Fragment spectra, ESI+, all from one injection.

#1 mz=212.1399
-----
#1 109.076 Th, 46 = C6H9N2+
#2 124.087 Th, 287 = C6H10N3+
#3 166.098 Th, 146 = C8H12N3O+
#4 167.118 Th, 77 = C9H15N2O+
#5 170.092 Th, 125 = C7H12N3O2+
#6 184.097 Th, 74
#7 195.113 Th, 1000 = C10H15N2O2+
#8 212.139 Th, 141 = precursor
-----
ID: Composition C10H18N3O2+; not identified further. Eluted at 21 s.

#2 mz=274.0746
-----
#1 84.081 Th, 61 = C5H10N+
#2 86.097 Th, 97 = C5H12N+
#3 87.027 Th, 125 = C4H7S+
#4 104.053 Th, 42 = C4H10NS+
#5 133.032 Th, 1000 = C5H9O2S+
#6 142.050 Th, 42 = C6H8NO3+
#7 162.055 Th, 50 = C9H8NO2+
#8 164.070 Th, 64 = C9H10NO2+
#9 175.119 Th, 68
#10 180.065 Th, 86 = C9H10NO3+
#11 212.074 Th, 62 = C10H14NO2S+
#12 228.124 Th, 42
#13 256.063 Th, 263
#14 274.074 Th, 290 = precursor
-----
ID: Composition C11H16NO5S+; not identified further. Class: Carboxylic acids and derivatives. Eluted at 27 s.

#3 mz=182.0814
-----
#1 91.055 Th, 74 = C7H7+
#2 119.049 Th, 220 = C8H7O+
#3 123.044 Th, 337 = C7H7O2+
#4 136.076 Th, 1000 = C8H10NO+
#5 147.044 Th, 196 = C9H7O2+
#6 159.013 Th, 76
#7 165.055 Th, 442 = C9H9O3+
#8 182.081 Th, 79 = precursor
-----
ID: C9H11NO3, seen as [M+H]+. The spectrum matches Tyrosine, NC(Cc1ccc(O)cc1)C(=O)O (MSI level 2). Belongs to Organic acids and derivatives > Carboxylic acids and derivatives. Eluted at 26 s.

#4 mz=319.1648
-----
#1 124.076 Th, 43 = C7H10NO+
#2 148.076 Th, 926 = C9H10NO+
#3 166.086 Th, 1000 = C9H12NO2+
#4 176.071 Th, 44 = C10H10NO2+
#5 194.081 Th, 528 = C10H12NO3+
#6 231.149 Th, 54 = C14H19N2O+
#7 259.144 Th, 45 = C15H19N2O2+
#8 273.160 Th, 348 = C16H21N2O2+
#9 291.171 Th, 44 = C16H23N2O3+
#10 301.154 Th, 215 = C17H21N2O3+
#11 319.164 Th, 46 = precursor
-----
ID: Ion C17H23N2O4+, likely [M+H]+ of C17H22N2O4; structure open. Eluted at 236 s.

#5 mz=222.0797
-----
#1 88.040 Th, 130 = C3H6NO2+
#2 102.055 Th, 118 = C4H8NO2+
#3 128.071 Th, 540 = C6H10NO2+
#4 130.069 Th, 62 = C6H12NS+
#5 133.032 Th, 412 = C5H9O2S+
#6 162.058 Th, 83 = C6H12NO2S+
#7 176.074 Th, 1000 = C7H14NO2S+
#8 222.079 Th, 214 = precursor
-----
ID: Ion C8H16NO4S+, likely [M+H]+ of C8H15NO4S; structure open. Class: Carboxylic acids and derivatives. Eluted at 24 s.
Candidates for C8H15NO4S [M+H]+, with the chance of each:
  2-(1-carboxyethylamino)-4-methylsulfanylbutanoic acid, CSCCC(NC(C)C(=O)O)C(=O)O 50%
  other 50%

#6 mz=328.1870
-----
#1 84.081 Th, 59 = C5H10N+
#2 86.097 Th, 409 = C5H12N+
#3 100.040 Th, 41 = C4H6NO2+
#4 100.076 Th, 53 = C5H10NO+
#5 110.072 Th, 47 = C5H8N3+
#6 114.092 Th, 48 = C6H12NO+
#7 116.071 Th, 605 = C5H10NO2+
#8 124.076 Th, 200 = C7H10NO+
#9 133.032 Th, 78
#10 152.071 Th, 125 = C8H10NO2+
#11 154.123 Th, 190 = C9H16NO+
#12 168.138 Th, 51 = C10H18NO+
#13 169.133 Th, 48 = C9H17N2O+
#14 170.081 Th, 136 = C8H12NO3+
#15 180.065 Th, 42 = C9H10NO3+
#16 182.118 Th, 184 = C10H16NO2+
#17 185.165 Th, 59 = C10H21N2O+
#18 196.133 Th, 281 = C11H18NO2+
#19 197.056 Th, 104 = C8H9N2O4+
#20 197.092 Th, 82 = C9H13N2O3+
#21 198.076 Th, 155 = C9H12NO4+
#22 213.160 Th, 485 = C11H21N2O2+
#23 215.139 Th, 98 = C10H19N2O3+
#24 229.155 Th, 408 = C11H21N2O3+
#25 265.155 Th, 45 = C14H21N2O3+
#26 311.160 Th, 1000 = C15H23N2O5+
#27 311.195 Th, 67
-----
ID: Formula C15H25N3O5 ([M+H]+), rings plus double bonds: 5. No structure assigned. Eluted at 27 s.

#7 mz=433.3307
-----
#1 81.071 Th, 233 = C6H9+
#2 95.086 Th, 61 = C7H11+
#3 97.102 Th, 40 = C7H13+
#4 99.081 Th, 159 = C6H11O+
#5 107.086 Th, 65 = C8H11+
#6 109.102 Th, 82 = C8H13+
#7 119.086 Th, 44 = C9H11+
#8 127.112 Th, 122 = C8H15O+
#9 133.101 Th, 51 = C10H13+
#10 135.117 Th, 54 = C10H15+
#11 145.101 Th, 54 = C11H13+
#12 147.117 Th, 67 = C11H15+
#13 149.133 Th, 61 = C11H17+
#14 159.117 Th, 52 = C12H15+
#15 161.132 Th, 43 = C12H17+
#16 197.132 Th, 52 = C15H17+
#17 253.195 Th, 140
#18 255.211 Th, 80 = C19H27+
#19 269.190 Th, 115
#20 271.205 Th, 120 = C19H27O+
#21 283.242 Th, 82 = C21H31+
#22 287.201 Th, 97 = C19H27O2+
#23 289.216 Th, 42 = C19H29O2+
#24 301.254 Th, 51
#25 308.111 Th, 65
#26 397.311 Th, 81 = C27H41O2+
#27 415.323 Th, 57
#28 433.331 Th, 1000 = precursor
-----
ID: The ion is best explained as C27H45O4+. Eluted at 240 s.

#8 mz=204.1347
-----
#1 84.045 Th, 31 = C4H6NO+
#2 84.081 Th, 110 = C5H10N+
#3 85.029 Th, 17 = C4H5O2+
#4 86.097 Th, 31 = C5H12N+
#5 87.100 Th, 18
#6 88.076 Th, 14 = C4H10NO+
#7 88.087 Th, 16 = C3H10N3+
#8 96.045 Th, 16 = C5H6NO+
#9 98.061 Th, 20 = C5H8NO+
#10 116.071 Th, 17 = C5H10NO2+
#11 117.055 Th, 28 = C5H9O3+
#12 120.081 Th, 46
#13 126.055 Th, 68 = C6H8NO2+
#14 129.102 Th, 78 = C6H13N2O+
#15 130.086 Th, 46 = C6H12NO2+
#16 134.081 Th, 142 = C5H12NO3+
#17 138.055 Th, 101
#18 140.071 Th, 13 = C7H10NO2+
#19 144.066 Th, 67 = C6H10NO3+
#20 147.113 Th, 29 = C6H15N2O2+
#21 158.082 Th, 13 = C7H12NO3+
#22 158.129 Th, 322 = C7H16N3O+
#23 168.065 Th, 19
#24 186.076 Th, 43
#25 187.107 Th, 14 = C8H15N2O3+
#26 204.134 Th, 1000 = precursor
-----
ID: Ion C8H18N3O3+, likely [M+H]+ of C8H17N3O3; structure open. Eluted at 19 s.

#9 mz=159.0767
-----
#1 84.081 Th, 110 = C5H10N+
#2 86.061 Th, 62 = C4H8NO+
#3 86.097 Th, 46
#4 113.071 Th, 1000 = C5H9N2O+
#5 114.055 Th, 220 = C5H8NO2+
#6 115.087 Th, 135 = C5H11N2O+
#7 116.071 Th, 57 = C5H10NO2+
#8 118.087 Th, 113
#9 130.086 Th, 43
#10 159.077 Th, 367 = precursor
-----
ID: Composition C6H11N2O3+; not identified further. Class: Carboxylic acids and derivatives. Eluted at 22 s.

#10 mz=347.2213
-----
#1 93.070 Th, 74 = C7H9+
#2 105.070 Th, 70 = C8H9+
#3 107.086 Th, 121 = C8H11+
#4 119.086 Th, 93 = C9H11+
#5 121.101 Th, 81 = C9H13+
#6 131.086 Th, 82 = C10H11+
#7 133.102 Th, 130 = C10H13+
#8 135.117 Th, 76 = C10H15+
#9 145.101 Th, 201 = C11H13+
#10 147.117 Th, 358 = C11H15+
#11 157.101 Th, 71 = C12H13+
#12 159.117 Th, 335 = C12H15+
#13 161.133 Th, 290
#14 163.112 Th, 155 = C11H15O+
#15 171.117 Th, 72 = C13H15+
#16 183.117 Th, 64 = C14H15+
#17 209.117 Th, 64 = C12H17O3+
#18 233.117 Th, 123
#19 239.179 Th, 90
#20 253.195 Th, 920 = C19H25+
#21 254.203 Th, 737 = C19H26+•
#22 265.195 Th, 177
#23 271.206 Th, 676 = C19H27O+
#24 272.214 Th, 70
#25 283.206 Th, 197 = C20H27O+
#26 311.199 Th, 176
#27 329.211 Th, 1000 = C21H29O3+
#28 347.223 Th, 262 = precursor
-----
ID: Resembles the [M+H-H2O]+ spectrum of a known compound (CC1(C(=O)O)CCCC2(C)C1CCC13CC(CCC21)C1(CO)OC31, m/z 317.2111); the precursor differs by +CH2O. 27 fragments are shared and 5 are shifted. That gives C21H31O4+. The link is tentative. Eluted at 239 s.

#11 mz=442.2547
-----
#1 86.097 Th, 603 = C5H12N+
#2 115.040 Th, 44 = C5H7O3+
#3 116.071 Th, 949 = C5H10NO2+
#4 182.117 Th, 43 = C10H16NO2+
#5 200.128 Th, 839 = C10H18NO3+
#6 215.139 Th, 508 = C10H19N2O3+
#7 228.123 Th, 1000 = C11H18NO4+
#8 327.191 Th, 186 = C16H27N2O5+
-----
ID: Ion C21H36N3O7+, likely [M+H]+ of C21H35N3O7; structure open. Class: Carboxylic acids and derivatives. Eluted at 219 s.
Candidates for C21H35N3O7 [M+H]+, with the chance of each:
  CC(C)CC(NC(=O)CCCC(=O)O)C(=O)NC(C(=O)N1CCCC1C(=O)O)C(C)C (in silico) 7%
  CCC(C)C(NC(=O)CCCC(=O)O)C(=O)NC(C(=O)N1CCCC1C(=O)O)C(C)C (in silico) 4%
  COC(=O)CCC(=O)NC(CC(C)C)C(=O)NC(C(=O)N1CCCC1C(=O)O)C(C)C 4%
  other 85%

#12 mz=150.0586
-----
#1 87.027 Th, 113 = C4H7S+
#2 102.055 Th, 306 = C4H8NO2+
#3 104.053 Th, 1000 = C4H10NS+
#4 133.032 Th, 873 = C5H9O2S+
#5 150.058 Th, 171 = precursor
-----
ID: [M+H]+ of C5H11NO2S: Methionine, CSCCC(N)C(=O)O. Class: Carboxylic acids and derivatives. Eluted at 22 s.
Candidates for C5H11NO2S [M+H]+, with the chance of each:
  Methionine, CSCCC(N)C(=O)O 91%
  other 9%

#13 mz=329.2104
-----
#1 81.070 Th, 51 = C6H9+
#2 91.055 Th, 52 = C7H7+
#3 105.070 Th, 68 = C8H9+
#4 107.086 Th, 58 = C8H11+
#5 116.071 Th, 68
#6 121.102 Th, 109 = C9H13+
#7 131.085 Th, 68 = C10H11+
#8 133.101 Th, 74 = C10H13+
#9 135.117 Th, 59 = C10H15+
#10 143.085 Th, 62 = C11H11+
#11 145.101 Th, 182 = C11H13+
#12 147.117 Th, 290 = C11H15+
#13 157.101 Th, 78 = C12H13+
#14 159.117 Th, 191 = C12H15+
#15 161.132 Th, 52 = C12H17+
#16 171.116 Th, 58 = C13H15+
#17 173.133 Th, 58 = C13H17+
#18 183.117 Th, 51 = C14H15+
#19 211.147 Th, 52
#20 233.117 Th, 234 = C14H17O3+
#21 239.179 Th, 109 = C18H23+
#22 253.195 Th, 839 = C19H25+
#23 254.203 Th, 829 = C19H26+•
#24 255.211 Th, 77 = C19H27+
#25 265.195 Th, 158 = C20H25+
#26 283.205 Th, 121 = C20H27O+
#27 311.199 Th, 139
#28 329.211 Th, 1000 = precursor
-----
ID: Composition C21H29O3+; not identified further. Class: Steroids and steroid derivatives. Eluted at 244 s.

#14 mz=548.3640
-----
#1 87.045 Th, 90 = C4H7O2+
#2 89.060 Th, 1000 = C4H9O2+
#3 133.086 Th, 740 = C6H13O3+
#4 177.112 Th, 233 = C8H17O4+
#5 221.138 Th, 46 = C10H21O5+
#6 503.308 Th, 196 = C22H47O12+
#7 548.363 Th, 108 = precursor
-----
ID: Ion C24H54NO12+, likely [M+NH4]+ of C24H50O12; structure open. Class: Organooxygen compounds. Eluted at 209 s.
Candidates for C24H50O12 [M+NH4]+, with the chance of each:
  CCOCCOCCOCCOCCOCCOCCOCCOCCOCCOCCOCCO (in silico) 13%
  other 87%

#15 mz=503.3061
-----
#1 87.045 Th, 88 = C4H7O2+
#2 89.060 Th, 1000 = C4H9O2+ (*CCOCCO)
#3 133.086 Th, 574 = C6H13O3+ (*CCOCCOCCO)
#4 177.112 Th, 139 = C8H17O4+ (*CCOCCOCCOCCO)
-----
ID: undecaethylene glycol, C22H46O12, [M+H]+, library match (level 2). SMILES OCCOCCOCCOCCOCCOCCOCCOCCOCCOCCOCCO Regioisomers cannot be ruled out by MS2. Compound class: Organic oxygen compounds > Organooxygen compounds. Co-elutes with scan 14, which gives this ion as a fragment: possibly formed in the source. Eluted at 210 s.

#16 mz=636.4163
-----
#1 87.045 Th, 102 = C4H7O2+
#2 89.060 Th, 1000 = C4H9O2+
#3 131.071 Th, 42 = C6H11O3+
#4 133.086 Th, 633 = C6H13O3+
#5 177.111 Th, 162 = C8H17O4+
#6 221.139 Th, 51 = C10H21O5+
#7 591.358 Th, 91 = C26H55O14+
#8 636.418 Th, 151 = precursor
-----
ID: Ion C28H62NO14+, likely [M+NH4]+ of C28H58O14; structure open. Class: Organooxygen compounds. Eluted at 219 s.
Candidates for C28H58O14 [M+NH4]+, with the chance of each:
  CCOCCOCCOCCOCCOCCOCCOCCOCCOCCOCCOCCOCCOCCO 19%
  OCCOCCOCCOCCOCCOCCOCCCCOCCOCCOCCOCCOCCOCCO (in silico) 13%
  other 68%

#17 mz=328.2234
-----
#1 84.081 Th, 100 = C5H10N+
#2 86.097 Th, 517 = C5H12N+
#3 100.076 Th, 75 = C5H10NO+
#4 110.072 Th, 103 = C5H8N3+
#5 114.092 Th, 118 = C6H12NO+
#6 116.071 Th, 989 = C5H10NO2+
#7 120.081 Th, 48 = C8H10N+
#8 126.091 Th, 77 = C7H12NO+
#9 153.079 Th, 51
#10 156.077 Th, 45 = C6H10N3O2+
#11 167.154 Th, 69 = C10H19N2+
#12 168.138 Th, 62 = C10H18NO+
#13 169.134 Th, 45 = C9H17N2O+
#14 185.165 Th, 136 = C10H21N2O+
#15 196.133 Th, 528 = C11H18NO2+
#16 213.160 Th, 1000 = C11H21N2O2+
#17 215.139 Th, 213 = C10H19N2O3+
#18 229.155 Th, 315 = C11H21N2O3+
#19 292.118 Th, 51
#20 310.129 Th, 80
#21 311.160 Th, 43
#22 311.197 Th, 70 = C16H27N2O4+
#23 328.223 Th, 358 = precursor
-----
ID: Ion C16H30N3O4+, likely [M+H]+ of C16H29N3O4; structure open. Class: Carboxylic acids and derivatives. Eluted at 21 s.
Candidates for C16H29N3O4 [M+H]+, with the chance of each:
  Val-Leu-Pro, CC(C)CC(NC(=O)C(N)C(C)C)C(=O)N1CCCC1C(=O)O 15%
  Val-Ile-Pro, CCC(C)C(NC(=O)C(N)C(C)C)C(=O)N1CCCC1C(=O)O 10%
  Ile-Val-Pro, CCC(C)C(N)C(=O)NC(C(=O)N1CCCC1C(=O)O)C(C)C 5%
  Leu-Val-Pro, CC(C)CC(N)C(=O)NC(C(=O)N1CCCC1C(=O)O)C(C)C 5%
  other 65%

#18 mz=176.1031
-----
#1 113.071 Th, 525 = C5H9N2O+
#2 114.055 Th, 103 = C5H8NO2+
#3 115.087 Th, 198 = C5H11N2O+
#4 116.071 Th, 98 = C5H10NO2+ (*CCCC(N)C(=O)O)
#5 159.076 Th, 1000 = C6H11N2O3+
-----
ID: Level 2: Citrulline | C6H13N3O3 | [M+H]+ | NC(=O)NCCCC(N)C(=O)O. (Organic acids and derivatives > Carboxylic acids and derivatives). Eluted at 23 s.

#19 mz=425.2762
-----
#1 86.097 Th, 220 = C5H12N+
#2 116.071 Th, 221 = C5H10NO2+
#3 183.149 Th, 134 = C10H19N2O+
#4 211.144 Th, 203 = C11H19N2O2+
#5 213.123 Th, 1000 = C10H17N2O3+
#6 310.212 Th, 97 = C16H28N3O3+
#7 425.278 Th, 43 = precursor
-----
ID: Ion C21H37N4O5+, likely [M+H]+ of C21H36N4O5; structure open. Class: Polypeptides. Eluted at 25 s.
Candidates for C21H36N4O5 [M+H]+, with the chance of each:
  CC(C)CC(N)C(=O)NC(C(=O)N1CCCC1C(=O)N1CCCC1C(=O)O)C(C)C 6%
  CC(C)CC(NC(=O)C(N)C(C)C)C(=O)N1CCCC1C(=O)N1CCCC1C(=O)O (in silico) 5%
  CCC(C)C(NC(=O)C(N)C(C)C)C(=O)N1CCCC1C(=O)N1CCCC1C(=O)O (in silico) 3%
  other 86%

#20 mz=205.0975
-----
#1 118.065 Th, 75 = C8H8N+
#2 128.951 Th, 59
#3 144.081 Th, 106 = C10H10N+
#4 146.060 Th, 689 = C9H8NO+
#5 159.092 Th, 73 = C10H11N2+
#6 170.060 Th, 42 = C11H8NO+
#7 188.071 Th, 1000 = C11H10NO2+
-----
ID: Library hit: Tryptophan; C11H12N2O2; [M+H]+; c1cccc2[nH]cc(CC(N)C(=O)O)c12. Ambiguous: O=C(O)CNCc1c[nH]c2ccccc12 fits too. (Organoheterocyclic compounds > Indoles and derivatives). Eluted at 24 s.

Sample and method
Organism or sample type: Mus musculus
Acquired on: Q Exactive
Material: feces
Extract: methanol-water (4:1)
Health: healthy
Time: day 47
Treatment: iron-deficient diet
Method: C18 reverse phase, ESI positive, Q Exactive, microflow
Study: 09182020 Mouse diet study microflow
